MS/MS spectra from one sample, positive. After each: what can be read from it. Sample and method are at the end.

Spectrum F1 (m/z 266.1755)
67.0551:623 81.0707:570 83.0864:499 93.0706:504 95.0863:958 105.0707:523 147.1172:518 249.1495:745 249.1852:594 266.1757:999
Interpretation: Composition C15H24NO3+; not identified further. Elutes at 791 s.
Peaks: 67.0551 C5H7+ | 81.0707 C6H9+ | 83.0864 C6H11+ | 93.0706 C7H9+ | 95.0863 C7H11+ | 105.0707 C8H9+ | 147.1172 C11H15+ | 249.1495 C15H21O3+ (NH3 lost) | 266.1757 C15H24NO3+ (precursor)

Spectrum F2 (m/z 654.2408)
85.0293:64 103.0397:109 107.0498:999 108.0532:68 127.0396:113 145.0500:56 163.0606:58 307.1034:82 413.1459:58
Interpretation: Ion C30H40NO15+, likely [M+NH4]+ of C30H36O15; structure open. Elutes at 751 s.
Peaks: 85.0293 C4H5O2+ | 103.0397 C4H7O3+ | 107.0498 C7H7O+ | 127.0396 C6H7O3+ | 145.0500 C6H9O4+ | 163.0606 C6H11O5+ | 307.1034 C12H19O9+ | 413.1459 C19H25O10+

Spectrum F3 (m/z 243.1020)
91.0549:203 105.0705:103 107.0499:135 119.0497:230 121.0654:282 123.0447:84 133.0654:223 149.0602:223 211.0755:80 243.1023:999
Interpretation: Composition C15H15O3+; not identified further. Class: Stilbenes. Elutes at 779 s.
Peaks: 91.0549 C7H7+ | 105.0705 C8H9+ | 107.0499 C7H7O+ | 119.0497 C8H7O+ | 121.0654 C8H9O+ | 123.0447 C7H7O2+ | 133.0654 C9H9O+ | 149.0602 C9H9O2+ (C6H6O lost) | 243.1023 C15H15O3+ (precursor)

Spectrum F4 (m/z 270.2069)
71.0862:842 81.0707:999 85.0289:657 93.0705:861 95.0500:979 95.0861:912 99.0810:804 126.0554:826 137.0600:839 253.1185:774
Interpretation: Composition C15H28NO3+; not identified further. Elutes at 748 s.
Peaks: 71.0862 C5H11+ | 81.0707 C6H9+ | 85.0289 C4H5O2+ | 93.0705 C7H9+ | 95.0500 C6H7O+ | 95.0861 C7H11+ | 99.0810 C6H11O+ | 137.0600 C8H9O2+

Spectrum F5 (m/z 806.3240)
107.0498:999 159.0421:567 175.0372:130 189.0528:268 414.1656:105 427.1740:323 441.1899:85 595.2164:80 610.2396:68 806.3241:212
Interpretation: Unassigned. Elutes at 757 s.

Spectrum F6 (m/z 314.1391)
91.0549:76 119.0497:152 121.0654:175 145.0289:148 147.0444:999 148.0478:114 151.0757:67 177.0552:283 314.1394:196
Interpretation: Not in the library, but it fragments like n-feruloyl-3-methoxytyramine (COc1cc(C=CC(O)=NCCc2ccc(O)c(OC)c2)ccc1O) offset by -30.0106 = -CH2O. Likely C18H19NO4, observed as [M+H]+. The link is tentative. Elutes at 750 s.
Peaks: 119.0497 C8H7O+ | 121.0654 C8H9O+ | 145.0289 C9H5O2+ | 147.0444 C9H7O2+ | 151.0757 C9H11O2+ | 177.0552 C10H9O3+ | 314.1394 C18H20NO4+ (precursor)

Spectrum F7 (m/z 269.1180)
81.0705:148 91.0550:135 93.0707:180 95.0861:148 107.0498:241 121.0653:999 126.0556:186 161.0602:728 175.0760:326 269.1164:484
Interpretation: Composition C17H17O3+; not identified further. Elutes at 775 s.
Peaks: 81.0705 C6H9+ | 91.0550 C7H7+ | 93.0707 C7H9+ | 95.0861 C7H11+ | 107.0498 C7H7O+ | 121.0653 C8H9O+ | 161.0602 C10H9O2+ | 175.0760 C11H11O2+ (C6H6O lost) | 269.1164 C17H17O3+ (precursor)

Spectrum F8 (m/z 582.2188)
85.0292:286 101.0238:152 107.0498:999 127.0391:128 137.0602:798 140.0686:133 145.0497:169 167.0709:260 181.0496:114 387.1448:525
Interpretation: Ion C27H36NO13+, likely [M+NH4]+ of C27H32O13; structure open. Elutes at 753 s.
Peaks: 85.0292 C4H5O2+ | 101.0238 C4H5O3+ | 107.0498 C7H7O+ | 127.0391 C6H7O3+ | 137.0602 C8H9O2+ | 145.0497 C6H9O4+ | 167.0709 C9H11O3+ | 181.0496 C9H9O4+

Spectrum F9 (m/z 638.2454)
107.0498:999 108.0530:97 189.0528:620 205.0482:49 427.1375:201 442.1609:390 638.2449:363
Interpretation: Unknown. Elutes at 767 s.

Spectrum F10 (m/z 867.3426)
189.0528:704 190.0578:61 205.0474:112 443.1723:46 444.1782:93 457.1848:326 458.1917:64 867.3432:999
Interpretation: No confident match or formula. Elutes at 793 s.

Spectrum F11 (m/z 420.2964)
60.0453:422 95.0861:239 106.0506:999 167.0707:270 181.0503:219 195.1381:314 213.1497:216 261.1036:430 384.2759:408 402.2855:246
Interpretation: Ion C21H42NO7+, likely [M+H]+ of C21H41NO7; structure open. Elutes at 796 s.
Peaks: 60.0453 C2H6NO+ | 95.0861 C7H11+ | 106.0506 C3H8NO3+ | 167.0707 C9H11O3+ | 181.0503 C9H9O4+ | 195.1381 C12H19O2+ | 213.1497 C12H21O3+ | 384.2759 C21H38NO5+ (2 H2O lost)

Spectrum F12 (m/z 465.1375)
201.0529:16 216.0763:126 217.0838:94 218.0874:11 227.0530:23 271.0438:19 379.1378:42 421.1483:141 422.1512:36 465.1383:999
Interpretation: Ion C20H26NaO11+, likely [M+Na]+ of C20H26O11; structure open. Elutes at 750 s.
Peaks: 201.0529 C10H10NaO3+ | 216.0763 C11H13NaO3+• | 227.0530 C8H12NaO6+ | 271.0438 C9H12NaO8+ | 379.1378 C17H24NaO8+ (C3H2O3 lost) | 421.1483 C19H26NaO9+ (CO2 lost) | 465.1383 C20H26NaO11+ (precursor)
Candidates for C20H26O11 [M+Na]+, with the chance of each: CC=Cc1cc(OC)c(OC2OC(COC(=O)CC(=O)O)C(O)C(O)C2O)c(OC)c1 (in silico) (0.18) | something else (0.82)

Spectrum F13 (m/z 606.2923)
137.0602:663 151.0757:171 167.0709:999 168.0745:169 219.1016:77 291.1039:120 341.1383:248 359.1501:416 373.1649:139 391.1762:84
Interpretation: Ion C31H44NO11+, likely [M+NH4]+ of C31H40O11; structure open. Elutes at 759 s.
Peaks: 137.0602 C8H9O2+ | 151.0757 C9H11O2+ | 167.0709 C9H11O3+ | 291.1039 C19H15O3+ | 359.1501 C20H23O6+ | 391.1762 C21H27O7+

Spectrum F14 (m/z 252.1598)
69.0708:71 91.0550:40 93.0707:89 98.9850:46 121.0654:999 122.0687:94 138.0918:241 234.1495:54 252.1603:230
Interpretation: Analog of 3-hydroxypentanoyl tyramine (CCC(O)CC(=O)NCCc1ccc(O)cc1); mass difference +14.0157, +CH2. Ion C14H22NO3+, neutral C14H21NO3. Likely change: one more CH2 (methylated form or homolog). The link is tentative. Elutes at 754 s.
Peaks: 69.0708 C5H9+ | 91.0550 C7H7+ | 93.0707 C7H9+ | 121.0654 C8H9O+ | 138.0918 C8H12NO+ | 234.1495 C14H20NO2+ (H2O lost) | 252.1603 C14H22NO3+ (precursor)

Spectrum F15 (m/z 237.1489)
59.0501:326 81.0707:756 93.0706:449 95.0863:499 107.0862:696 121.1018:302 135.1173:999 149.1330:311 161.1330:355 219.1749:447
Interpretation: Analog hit: FA 12:3 | [M+H]+ | delta +42.0106 | +C2H2O. So [M+H]+ of C14H20O3. The link is tentative. Elutes at 771 s.
Peaks: 81.0707 C6H9+ | 93.0706 C7H9+ | 95.0863 C7H11+ | 107.0862 C8H11+ | 121.1018 C9H13+ | 135.1173 C10H15+ | 149.1330 C11H17+ (C3H4O3 lost)

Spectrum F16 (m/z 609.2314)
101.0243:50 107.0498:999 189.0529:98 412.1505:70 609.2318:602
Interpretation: Ion C31H38NaO11+, likely [M+Na]+ of C31H38O11; structure open. Elutes at 777 s.
Peaks: 101.0243 C4H5O3+ | 107.0498 C7H7O+ | 189.0529 C9H10NaO3+ | 609.2318 C31H38NaO11+ (precursor)

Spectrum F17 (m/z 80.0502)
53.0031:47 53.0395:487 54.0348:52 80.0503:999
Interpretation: Not annotated. Elutes at 759 s.

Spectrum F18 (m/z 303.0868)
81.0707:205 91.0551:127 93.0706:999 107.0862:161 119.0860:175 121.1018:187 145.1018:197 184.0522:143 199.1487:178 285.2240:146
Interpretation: Ion C16H15O6+, likely [M+H]+ of C16H14O6; structure open. Elutes at 781 s.
Peaks: 81.0707 C6H9+ | 91.0551 C7H7+ | 93.0706 C7H9+ | 107.0862 C8H11+ | 119.0860 C9H11+ | 184.0522 C12H8O2+•

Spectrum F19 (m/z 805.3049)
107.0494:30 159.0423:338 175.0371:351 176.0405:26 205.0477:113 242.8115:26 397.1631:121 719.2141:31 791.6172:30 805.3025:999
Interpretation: Unassigned. Elutes at 774 s.

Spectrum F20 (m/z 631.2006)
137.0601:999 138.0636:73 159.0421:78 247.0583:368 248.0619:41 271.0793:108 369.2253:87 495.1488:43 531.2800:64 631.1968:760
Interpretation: Unassigned. Elutes at 790 s.

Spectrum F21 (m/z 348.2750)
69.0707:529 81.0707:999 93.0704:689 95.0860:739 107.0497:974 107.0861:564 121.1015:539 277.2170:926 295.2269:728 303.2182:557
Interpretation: Composition C18H38NO5+; not identified further. Elutes at 767 s.
Peaks: 69.0707 C5H9+ | 81.0707 C6H9+ | 93.0704 C7H9+ | 95.0860 C7H11+ | 107.0497 C7H7O+ | 107.0861 C8H11+ | 121.1015 C9H13+ | 277.2170 C18H29O2+ (H9NO3 lost) | 303.2182 C16H31O5+ (C2H7N lost)

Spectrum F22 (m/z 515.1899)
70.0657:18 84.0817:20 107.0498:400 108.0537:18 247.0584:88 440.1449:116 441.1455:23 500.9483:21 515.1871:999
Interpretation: No confident match or formula. Elutes at 758 s.

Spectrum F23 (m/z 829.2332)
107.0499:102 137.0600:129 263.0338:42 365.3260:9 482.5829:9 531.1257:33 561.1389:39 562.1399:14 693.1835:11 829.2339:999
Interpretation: No annotation. Elutes at 761 s.

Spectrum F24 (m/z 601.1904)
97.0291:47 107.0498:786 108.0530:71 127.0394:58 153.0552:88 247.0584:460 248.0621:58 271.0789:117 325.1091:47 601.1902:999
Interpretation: Ion C28H34NaO13+, likely [M+Na]+ of C28H34O13; structure open. Class: Organooxygen compounds. Elutes at 787 s.
Peaks: 97.0291 C5H5O2+ | 107.0498 C7H7O+ | 127.0394 C6H7O3+ | 153.0552 C8H9O3+ | 247.0584 C11H12NaO5+ | 325.1091 C19H17O5+ | 601.1902 C28H34NaO13+ (precursor)

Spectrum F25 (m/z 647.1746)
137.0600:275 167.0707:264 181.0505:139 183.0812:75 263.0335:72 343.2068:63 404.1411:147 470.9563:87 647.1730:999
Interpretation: No annotation. Elutes at 791 s.

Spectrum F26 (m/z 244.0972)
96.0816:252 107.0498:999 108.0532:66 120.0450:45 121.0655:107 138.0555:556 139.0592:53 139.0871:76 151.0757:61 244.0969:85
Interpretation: Ion C14H14NO3+, likely [M+H]+ of C14H13NO3; structure open. Elutes at 749 s.
Peaks: 96.0816 C6H10N+ | 107.0498 C7H7O+ | 120.0450 C7H6NO+ | 121.0655 C8H9O+ | 138.0555 C7H8NO2+ | 151.0757 C9H11O2+ (C5H3NO lost) | 244.0969 C14H14NO3+ (precursor)
Candidates for C14H13NO3 [M+H]+, with the chance of each: (4-hydroxyphenyl)methyl 4-aminobenzoate, Nc1ccc(C(=O)OCc2ccc(O)cc2)cc1 (0.05) | 4-[(2-hydroxyphenyl)methylamino]benzoic acid, O=C(O)c1ccc(NCc2ccccc2O)cc1 (0.04) | 4-[(4-hydroxyphenyl)methylamino]benzoic acid, O=C(O)c1ccc(NCc2ccc(O)cc2)cc1 (0.04) | something else (0.87)

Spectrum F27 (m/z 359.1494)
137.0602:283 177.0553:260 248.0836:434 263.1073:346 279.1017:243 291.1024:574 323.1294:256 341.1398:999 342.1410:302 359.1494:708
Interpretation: Ion C20H23O6+, likely [M+H]+ of C20H22O6; structure open. Elutes at 754 s.
Peaks: 137.0602 C8H9O2+ | 177.0553 C10H9O3+ | 263.1073 C18H15O2+ (C2H8O4 lost) | 291.1024 C19H15O3+ (CH8O3 lost) | 323.1294 C20H19O4+ (2 H2O lost) | 341.1398 C20H21O5+ (H2O lost) | 359.1494 C20H23O6+ (precursor)

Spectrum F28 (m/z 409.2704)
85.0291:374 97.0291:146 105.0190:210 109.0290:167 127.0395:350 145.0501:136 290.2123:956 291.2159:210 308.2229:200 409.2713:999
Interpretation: Ion C22H37N2O5+, likely [M+H]+ of C22H36N2O5; structure open. Elutes at 751 s.
Peaks: 85.0291 C4H5O2+ | 97.0291 C5H5O2+ | 105.0190 C3H5O4+ | 109.0290 C6H5O2+ | 127.0395 C6H7O3+ | 145.0501 C6H9O4+ | 290.2123 C18H28NO2+ | 308.2229 C18H30NO3+ | 409.2713 C22H37N2O5+ (precursor)

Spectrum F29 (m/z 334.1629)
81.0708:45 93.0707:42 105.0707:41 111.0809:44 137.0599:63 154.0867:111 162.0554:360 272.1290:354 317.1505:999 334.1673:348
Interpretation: Unassigned. Elutes at 768 s.

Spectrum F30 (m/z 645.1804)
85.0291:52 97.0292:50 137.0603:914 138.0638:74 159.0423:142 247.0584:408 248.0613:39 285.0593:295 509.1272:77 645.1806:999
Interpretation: Ion C29H34NaO15+, likely [M+Na]+ of C29H34O15; structure open. Elutes at 770 s.
Peaks: 85.0291 C4H5O2+ | 97.0292 C5H5O2+ | 137.0603 C8H9O2+ | 159.0423 C8H8NaO2+ | 247.0584 C11H12NaO5+ | 285.0593 C10H14NaO8+ | 645.1806 C29H34NaO15+ (precursor)

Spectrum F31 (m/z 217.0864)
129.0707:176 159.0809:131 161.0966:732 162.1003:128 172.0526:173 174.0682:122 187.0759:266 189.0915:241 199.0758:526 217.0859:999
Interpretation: Composition C13H13O3+; not identified further. Elutes at 784 s.
Peaks: 129.0707 C10H9+ (C3H4O3 lost) | 159.0809 C11H11O+ (C2H2O2 lost) | 161.0966 C11H13O+ (C2O2 lost) | 172.0526 C11H8O2+• | 174.0682 C11H10O2+• | 187.0759 C12H11O2+ (CH2O lost) | 189.0915 C12H13O2+ (CO lost) | 199.0758 C13H11O2+ (H2O lost) | 217.0859 C13H13O3+ (precursor)

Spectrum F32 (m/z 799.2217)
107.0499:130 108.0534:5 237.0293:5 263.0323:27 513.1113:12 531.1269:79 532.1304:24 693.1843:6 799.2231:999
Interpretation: Not annotated. Elutes at 757 s.

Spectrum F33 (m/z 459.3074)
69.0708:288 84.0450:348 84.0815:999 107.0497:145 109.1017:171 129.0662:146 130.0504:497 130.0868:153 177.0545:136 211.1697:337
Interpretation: Ion C23H43N2O7+, likely [M+H]+ of C23H42N2O7; structure open. Class: Carboxylic acids and derivatives. This ion alone may not settle the call. Elutes at 746 s.
Peaks: 69.0708 C5H9+ | 84.0450 C4H6NO+ | 84.0815 C5H10N+ | 107.0497 C7H7O+ | 109.1017 C8H13+ | 129.0662 C5H9N2O2+ | 130.0504 C5H8NO3+ | 130.0868 C6H12NO2+ | 211.1697 C13H23O2+

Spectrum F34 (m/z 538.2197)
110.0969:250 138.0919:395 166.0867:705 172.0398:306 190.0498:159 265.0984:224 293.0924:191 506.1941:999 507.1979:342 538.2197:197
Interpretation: Ion C28H32N3O8+, likely [M+H]+ of C28H31N3O8; structure open. Elutes at 765 s.
Peaks: 110.0969 C7H12N+ | 138.0919 C8H12NO+ | 166.0867 C9H12NO2+ | 172.0398 C10H6NO2+ | 265.0984 C16H13N2O2+ | 506.1941 C27H28N3O7+ (CH4O lost) | 538.2197 C28H32N3O8+ (precursor)

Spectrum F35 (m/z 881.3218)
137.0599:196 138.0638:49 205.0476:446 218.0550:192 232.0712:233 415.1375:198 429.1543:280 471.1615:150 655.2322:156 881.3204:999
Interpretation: Unknown. Elutes at 775 s.

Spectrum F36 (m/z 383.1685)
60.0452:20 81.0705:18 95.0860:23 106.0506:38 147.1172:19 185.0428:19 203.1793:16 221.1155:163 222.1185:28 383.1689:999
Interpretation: Ion C17H28NaO8+, likely [M+Na]+ of C17H28O8; structure open. Elutes at 769 s.
Peaks: 81.0705 C6H9+ | 95.0860 C7H11+ | 147.1172 C11H15+ | 185.0428 C6H10NaO5+ | 221.1155 C11H18NaO3+ | 383.1689 C17H28NaO8+ (precursor)

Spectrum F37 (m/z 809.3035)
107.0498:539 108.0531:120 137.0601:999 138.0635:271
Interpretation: No annotation. Elutes at 760 s.

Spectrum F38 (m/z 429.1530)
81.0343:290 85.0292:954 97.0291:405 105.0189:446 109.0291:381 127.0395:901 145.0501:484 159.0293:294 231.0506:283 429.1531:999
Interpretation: Ion C21H26NaO8+, likely [M+Na]+ of C21H26O8; structure open. Class: Stilbenes. This ion alone may not settle the call. Elutes at 764 s.
Peaks: 81.0343 C5H5O+ | 85.0292 C4H5O2+ | 97.0291 C5H5O2+ | 105.0189 C3H5O4+ | 109.0291 C6H5O2+ | 127.0395 C6H7O3+ | 145.0501 C6H9O4+ | 159.0293 C6H7O5+ | 231.0506 C9H11O7+ | 429.1531 C21H26NaO8+ (precursor)

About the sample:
Source: Cyrtopodium glutiniferum
Acquired on: Q Exactive Plus
Preparation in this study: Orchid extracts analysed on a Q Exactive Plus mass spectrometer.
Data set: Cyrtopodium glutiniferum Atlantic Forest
